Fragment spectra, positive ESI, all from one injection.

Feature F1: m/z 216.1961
163.1483,999 "C12H19+"
181.1589,542 "C12H21O+"
83.0858,526 "C6H11+"
97.1013,339 "C7H13+"
81.0701,299 "C6H9+"
198.1853,278 "C12H24NO+"
107.0857,259 "C8H11+"
69.0703,244 "C5H9+"
121.1013,211 "C9H13+"
95.0856,203 "C7H11+"
55.0548,195 "C4H7+"
111.0805,174 "C7H11O+"
125.0962,167
97.0650,155 "C6H9O+"
216.1959,125 "precursor"
93.0700,118 "C7H9+"
57.0704,104 "C4H9+"
123.1170,91 "C9H15+"
139.1120,89 "C9H15O+"
100.0760,75 "C5H10NO+"
135.1171,71 "C10H15+"
109.1013,70 "C8H13+"
-> Ion formula C12H26NO2+; adduct and structure open. (p = 1.00). Observed at 7.5 min.

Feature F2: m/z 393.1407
273.0986,999 "C13H13N4O3+"
393.1409,696 "precursor"
260.0907,275 "C12H12N4O3+•"
86.0967,159 "C5H12N+"
70.0655,158 "C4H8N+"
120.0809,127 "C8H10N+"
378.1169,118 "C16H18N4O7+•"
258.0753,95
234.1689,95
376.1150,78 "C17H18N3O7+"
230.0926,73 "C12H12N3O2+"
202.0979,72 "C11H12N3O+"
298.0837,71 "C15H12N3O4+"
245.0928,64 "C13H13N2O3+"
259.0838,59 "C12H11N4O3+"
255.0764,55 "C14H11N2O3+"
233.1660,52 "C14H21N2O+"
121.0844,49
116.0704,47 "C5H10NO2+"
245.0673,39
333.1091,36
233.0922,33
-> C17H21N4O7+; most likely C17H20N4O7 as [M+H]+. No structure assigned. Likely class: Pteridines and derivatives. (p = 0.95). Observed at 5.4 min.
Possible structures for C17H20N4O7 [M+H]+ (probability): Cc1cc2nc3c(=O)[nH]c(=O)nc-3n(CC(O)C(O)C(O)CO)c2cc1CO: 0.18; COc1cc2c(cc1C)nc1c(=O)[nH]c(=O)nc-1n2CC(O)C(O)C(O)CO: 0.14; Cc1cc2n(CC(O)C(O)C(O)CO)c3[nH]c(=O)[nH]c(=O)c3nc-2c(=O)c1C: 0.08; Cc1cc2c(cc1C)N(CC(O)C(O)C(O)CO)C1=NC(=O)[NH+]([O-])C(=O)C1=N2: 0.05; not listed: 0.55

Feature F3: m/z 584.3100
70.0656,999 "C4H8N+"
229.1551,919 "C11H21N2O3+"
120.0809,438 "C8H10N+"
376.2248,167
183.1496,124 "C10H19N2O+"
245.1293,88 "C14H17N2O2+"
86.0965,77 "C5H12N+"
217.1341,54 "C13H17N2O+"
181.0973,51 "C9H13N2O2+"
209.0924,45 "C10H13N2O3+"
116.0707,30
330.2182,28
-> C30H42N5O7+; most likely C30H41N5O7 as [M+H]+. No structure assigned. Likely class: Polypeptides. (p = 0.98). Observed at 6.9 min.
Possible structures for C30H41N5O7 [M+H]+ (probability): CCC(C)C(NC(=O)C1CCCN1C(=O)C(Cc1ccccc1)NC(=O)C1CCCN1C(=O)C1CCC(=O)N1)C(=O)O (in silico): 0.11; CC(C)CC(NC(=O)C1CCCN1C(=O)C(Cc1ccccc1)NC(=O)C1CCCN1C(=O)C1CCC(=O)N1)C(=O)O (in silico): 0.03; not listed: 0.86

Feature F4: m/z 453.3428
227.1758,999 "C12H23N2O2+"
70.0655,901 "C4H8N+"
229.1550,841 "C11H21N2O3+"
86.0967,478 "C5H12N+"
154.1594,115 "C10H20N+"
199.1810,75 "C11H23N2O+"
116.0709,74 "C5H10NO2+"
182.1545,70 "C11H20NO+"
72.0812,69 "C4H10N+"
120.0810,64 "C8H10N+"
91.8903,62
197.1287,51 "C10H17N2O2+"
215.1402,45 "C10H19N2O3+"
84.0447,43 "C4H6NO+"
211.1799,37
183.1488,37
84.0809,29
239.1757,28
166.0866,28
114.0917,25
136.0761,24
325.2337,24
-> Ion formula C24H45N4O4+; adduct and structure open. Likely class: Carboxylic acids and derivatives. (p = 0.99). Observed at 6.2 min.

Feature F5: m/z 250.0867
222.0917,999 "C15H12NO+"
250.0866,786 "precursor"
204.0811,274 "C15H10N+"
175.0336,249
166.0284,169
-> C16H12NO2+; most likely C16H11NO2 as [M+H]+. No structure assigned. (p = 0.77). Observed at 6.9 min.

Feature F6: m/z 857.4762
70.0656,999 "C4H8N+"
344.1823,569
227.1027,467 "C10H15N2O4+"
199.1079,347 "C9H15N2O3+"
217.1339,290 "C13H17N2O+"
72.0812,185 "C4H10N+"
169.0974,151 "C8H13N2O2+"
120.0807,150 "C8H10N+"
199.1439,148 "C10H19N2O2+"
171.1490,129 "C9H19N2O+"
229.1195,129
245.1292,98 "C14H17N2O2+"
141.1025,88 "C7H13N2O+"
270.1817,56 "C13H24N3O3+"
86.0966,55 "C5H12N+"
244.1300,53
326.1704,49
247.1284,46 "C10H19N2O5+"
296.1604,42 "C14H22N3O4+"
230.1135,42 "C9H16N3O4+"
155.0824,39
147.0767,37
-> Ion formula C42H65N8O11+; adduct and structure open. Likely class: Carboxylic acids and derivatives. (p = 0.93). Observed at 5.8 min.

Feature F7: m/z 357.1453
219.1131,999 "C12H15N2O2+"
189.1024,831 "C11H13N2O+"
213.1024,474 "C13H13N2O+"
139.0391,369 "C7H7O3+"
201.1024,339 "C12H13N2O+"
357.1452,238 "precursor"
70.0655,37
86.0966,24
177.1028,24
-> Ion formula probably C19H21N2O5+. (p = 0.58). Observed at 6.5 min.

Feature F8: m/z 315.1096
315.1090,999 "precursor"
258.0876,387 "C13H12N3O3+"
283.0829,306 "C14H11N4O3+"
159.0918,240 "C10H11N2+"
184.0870,169 "C11H10N3+"
272.1031,73 "C14H14N3O3+"
214.0977,66 "C12H12N3O+"
216.1135,65 "C12H14N3O+"
230.0927,27 "C12H12N3O2+"
70.0656,21 "C4H8N+"
86.0965,13
91.8876,8
-> C15H15N4O4+; most likely C15H14N4O4 as [M+H]+. No structure assigned. Likely class: Pteridines and derivatives. (p = 0.97). Observed at 5.6 min.

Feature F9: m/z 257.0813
163.0392,999 "C9H7O3+"
135.0442,572 "C8H7O2+"
229.0863,561 "C14H13O3+"
239.0706,468 "C15H11O3+"
257.0811,283 "precursor"
211.0755,134 "C14H11O2+"
107.0494,115 "C7H7O+"
147.0443,74 "C9H7O2+"
123.0443,67 "C7H7O2+"
119.0496,60 "C8H7O+"
168.0893,40
117.0339,26
-> C15H13O4+; most likely C15H12O4 as [M+H]+. No structure assigned. (p = 0.81). Observed at 8.2 min.
Possible structures for C15H12O4 [M+H]+ (probability): 5-hydroxy-3-(4-hydroxyphenyl)-2,3-dihydrochromen-4-one, O=C1c2c(O)cccc2OCC1c1ccc(O)cc1: 0.07; 2-Dehydro-O-desmethylangolensin, C=C(C(=O)c1ccc(O)cc1O)c1ccc(O)cc1: 0.05; not listed: 0.88

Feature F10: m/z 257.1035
257.1036,999 "precursor"
186.1028,406 "C11H12N3+"
214.0977,237 "C12H12N3O+"
159.0919,16
171.0792,13
144.1022,12
-> Ion formula C13H13N4O2+; adduct and structure open. Likely class: Pteridines and derivatives. (p = 1.00). Observed at 5.4 min.

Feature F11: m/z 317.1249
299.1142,999 "C15H15N4O3+"
228.1135,155 "C13H14N3O+"
285.0985,118 "C14H13N4O3+"
317.1238,112 "precursor"
274.1189,109 "C14H16N3O3+"
214.0976,99 "C12H12N3O+"
198.1026,50 "C12H12N3+"
268.0956,42
197.0946,25
196.0872,23
212.0826,21
159.0917,20
-> C15H17N4O4+; most likely C15H16N4O4 as [M+H]+. No structure assigned. Likely class: Pteridines and derivatives. (p = 0.97). Observed at 5.3 min.

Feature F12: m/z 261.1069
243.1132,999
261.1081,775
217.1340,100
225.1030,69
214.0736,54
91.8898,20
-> Unassigned. Observed at 8.0 min.

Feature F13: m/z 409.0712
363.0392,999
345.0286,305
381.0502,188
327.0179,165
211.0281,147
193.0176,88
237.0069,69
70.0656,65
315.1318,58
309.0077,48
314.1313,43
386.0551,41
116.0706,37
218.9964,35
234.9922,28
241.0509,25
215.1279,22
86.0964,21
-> No confident match or formula. Observed at 7.0 min.

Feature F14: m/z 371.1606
233.1289,999 "C13H17N2O2+"
203.1182,806 "C12H15N2O+"
227.1183,400 "C14H15N2O+"
139.0391,394 "C7H7O3+"
215.1183,303 "C13H15N2O+"
371.1592,207 "precursor"
339.1611,30
191.1178,26
-> Ion formula probably C20H23N2O5+. (p = 0.73). Observed at 7.3 min.

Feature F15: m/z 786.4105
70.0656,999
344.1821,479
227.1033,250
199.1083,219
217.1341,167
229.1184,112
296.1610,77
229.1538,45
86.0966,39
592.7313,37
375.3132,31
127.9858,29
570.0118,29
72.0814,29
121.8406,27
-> Unassigned. Observed at 7.0 min.

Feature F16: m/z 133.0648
133.0650,999 "precursor"
105.0700,268 "C8H9+"
89.0021,164
98.0074,73
117.9597,54
90.0009,48
101.0112,30
103.0543,19 "C8H7+"
99.0064,11
79.0546,10
79.9970,8
-> Ion formula C9H9O+; adduct and structure open. (p = 1.00). Observed at 7.9 min.

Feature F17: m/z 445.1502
177.0549,999 "C10H9O3+"
219.0654,356 "C12H11O4+"
145.0285,243 "C9H5O2+"
307.0967,175 "C19H15O4+"
151.0391,162 "C8H7O3+"
167.0706,135 "C9H11O3+"
353.1028,133 "C20H17O6+"
335.0925,94 "C20H15O5+"
292.0743,90
367.1180,89 "C21H19O6+"
229.0504,68 "C13H9O4+"
399.1444,42 "C22H23O7+"
413.1242,39
259.0971,33
207.0657,31
325.1086,30
363.0868,28
201.0551,27
219.0449,26
303.0637,25
283.0974,25
308.1037,24
-> Ion formula C23H25O9+; adduct and structure open. (p = 0.97). Observed at 8.3 min.

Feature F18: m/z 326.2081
70.0655,999 "C4H8N+"
229.1550,838 "C11H21N2O3+"
326.2075,484 "precursor"
86.0966,105 "C5H12N+"
98.0606,85 "C5H8NO+"
126.0557,72 "C6H8NO2+"
183.1500,60 "C10H19N2O+"
229.1779,41
72.0813,35
120.0816,31
116.0713,28
91.8867,27
84.0813,24
147.8877,22
141.1156,21
-> C16H28N3O4+; most likely C16H27N3O4 as [M+H]+. No structure assigned. (p = 0.97). Observed at 5.6 min.
Possible structures for C16H27N3O4 [M+H]+ (probability): Pro-Ile-Pro, CCC(C)C(NC(=O)C1CCCN1)C(=O)N1CCCC1C(=O)O: 0.15; Ile-Pro-Pro, CCC(C)C(N)C(=O)N1CCCC1C(=O)N1CCCC1C(=O)O: 0.08; Pro-Leu-Pro, CC(C)CC(NC(=O)C1CCCN1)C(=O)N1CCCC1C(=O)O: 0.07; not listed: 0.70

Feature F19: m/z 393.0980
393.0974,999 "precursor"
273.0398,332 "C14H9O6+"
287.0555,193 "C15H11O6+"
107.0495,89 "C7H7O+"
375.0858,85 "C22H15O6+"
269.0450,57 "C15H9O5+"
245.0447,32 "C13H9O5+"
147.0442,28 "C9H7O2+"
255.0286,21
227.0352,16
176.2088,14
371.8862,14
193.9998,14
320.0703,13
115.8750,12
-> Ion formula probably C22H17O7+. (p = 0.80). Observed at 7.7 min.

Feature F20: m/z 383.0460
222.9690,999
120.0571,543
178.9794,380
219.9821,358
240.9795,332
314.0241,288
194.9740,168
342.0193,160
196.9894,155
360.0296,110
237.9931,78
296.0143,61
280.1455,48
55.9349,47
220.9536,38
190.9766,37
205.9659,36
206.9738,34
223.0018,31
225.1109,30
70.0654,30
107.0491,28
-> No confident match or formula. Observed at 7.9 min.

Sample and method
Instrument: Q Exactive
Study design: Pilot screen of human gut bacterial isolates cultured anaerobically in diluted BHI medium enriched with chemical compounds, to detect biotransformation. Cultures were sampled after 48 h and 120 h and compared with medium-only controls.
Sample: time: 120 h; setting: anaerobic culture; run type: medium control; method: C18 reverse phase, positive mode, Q Exactive; medium: diluted BHI (5x) with added chemical compounds; extract: methanol-water (1:1)
Study: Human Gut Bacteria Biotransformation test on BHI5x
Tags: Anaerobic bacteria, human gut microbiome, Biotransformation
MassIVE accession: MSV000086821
